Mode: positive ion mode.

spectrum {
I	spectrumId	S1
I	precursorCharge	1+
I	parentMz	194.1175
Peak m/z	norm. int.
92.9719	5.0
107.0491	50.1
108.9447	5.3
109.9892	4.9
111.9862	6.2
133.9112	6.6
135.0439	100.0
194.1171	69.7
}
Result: Ion formula C11H16NO2+; adduct and structure open. Confidence 0.99. RT 8.6 min.
Peak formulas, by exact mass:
194.1171 = precursor
135.0439 = C8H7O2+ loss of C3H9N
107.0491 = C7H7O+ loss of C4H9NO

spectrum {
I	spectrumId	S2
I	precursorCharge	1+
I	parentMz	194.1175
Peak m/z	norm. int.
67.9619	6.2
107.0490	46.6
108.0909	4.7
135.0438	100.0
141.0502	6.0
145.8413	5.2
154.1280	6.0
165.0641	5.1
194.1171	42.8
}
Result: Ion formula C11H16NO2+; adduct and structure open. Confidence 0.98. RT 8.7 min.
Peak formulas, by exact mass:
194.1171 = precursor
135.0438 = C8H7O2+ loss of C3H9N
107.0490 = C7H7O+ loss of C4H9NO

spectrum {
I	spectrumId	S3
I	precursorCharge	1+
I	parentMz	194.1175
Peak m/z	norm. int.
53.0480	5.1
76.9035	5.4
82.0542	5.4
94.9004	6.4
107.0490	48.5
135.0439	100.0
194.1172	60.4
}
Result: Ion formula C11H16NO2+; adduct and structure open. Confidence 0.99. RT 8.9 min.
Peak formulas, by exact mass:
194.1172 = precursor
135.0439 = C8H7O2+ loss of C3H9N
107.0490 = C7H7O+ loss of C4H9NO

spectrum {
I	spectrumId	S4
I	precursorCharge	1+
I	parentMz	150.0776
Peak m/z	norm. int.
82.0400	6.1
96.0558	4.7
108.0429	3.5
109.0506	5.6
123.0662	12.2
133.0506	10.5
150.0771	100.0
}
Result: Ion formula C6H8N5+; adduct and structure open. Confidence 1.00. RT 8.9 min.
Peak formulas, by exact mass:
150.0771 = precursor
133.0506 = C6H5N4+ loss of NH3
123.0662 = C5H7N4+ loss of HCN
109.0506 = C4H5N4+ loss of C2H3N
108.0429 = C4H4N4+•
96.0558 = C4H6N3+ loss of C2H2N2
82.0400 = C3H4N3+ loss of C3H4N2

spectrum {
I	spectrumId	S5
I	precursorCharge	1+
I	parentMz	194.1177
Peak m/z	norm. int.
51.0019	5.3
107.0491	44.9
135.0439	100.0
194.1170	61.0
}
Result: Ion formula C11H16NO2+; adduct and structure open. Confidence 0.99. RT 8.9 min.
Peak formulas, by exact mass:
194.1170 = precursor
135.0439 = C8H7O2+ loss of C3H9N
107.0491 = C7H7O+ loss of C4H9NO

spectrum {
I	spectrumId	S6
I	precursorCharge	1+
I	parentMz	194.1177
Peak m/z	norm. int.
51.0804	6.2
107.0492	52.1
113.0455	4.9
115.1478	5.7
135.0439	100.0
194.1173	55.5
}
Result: Ion formula C11H16NO2+; adduct and structure open. Confidence 1.00. RT 9.0 min.
Peak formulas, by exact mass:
194.1173 = precursor
135.0439 = C8H7O2+ loss of C3H9N
107.0492 = C7H7O+ loss of C4H9NO

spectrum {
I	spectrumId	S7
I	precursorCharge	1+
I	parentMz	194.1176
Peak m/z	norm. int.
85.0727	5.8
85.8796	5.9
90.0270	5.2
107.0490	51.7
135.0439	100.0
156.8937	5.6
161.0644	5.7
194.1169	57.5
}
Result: Ion formula C11H16NO2+; adduct and structure open. Confidence 0.99. RT 9.1 min.
Peak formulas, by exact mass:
194.1169 = precursor
135.0439 = C8H7O2+ loss of C3H9N
107.0490 = C7H7O+ loss of C4H9NO

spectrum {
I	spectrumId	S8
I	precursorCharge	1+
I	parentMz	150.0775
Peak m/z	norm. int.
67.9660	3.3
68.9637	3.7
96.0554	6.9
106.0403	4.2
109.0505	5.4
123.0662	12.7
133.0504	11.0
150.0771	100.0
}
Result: Ion formula C6H8N5+; adduct and structure open. Confidence 1.00. RT 9.2 min.
Peak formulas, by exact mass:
150.0771 = precursor
133.0504 = C6H5N4+ loss of NH3
123.0662 = C5H7N4+ loss of HCN
109.0505 = C4H5N4+ loss of C2H3N
106.0403 = C5H4N3+ loss of CH4N2
96.0554 = C4H6N3+ loss of C2H2N2

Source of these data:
Acquired on: Thermo Fusion
Method: positive ion mode
Run type: standard
Material: metabolite standards
Title: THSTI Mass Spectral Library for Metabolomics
Tags: metabolomics, standards
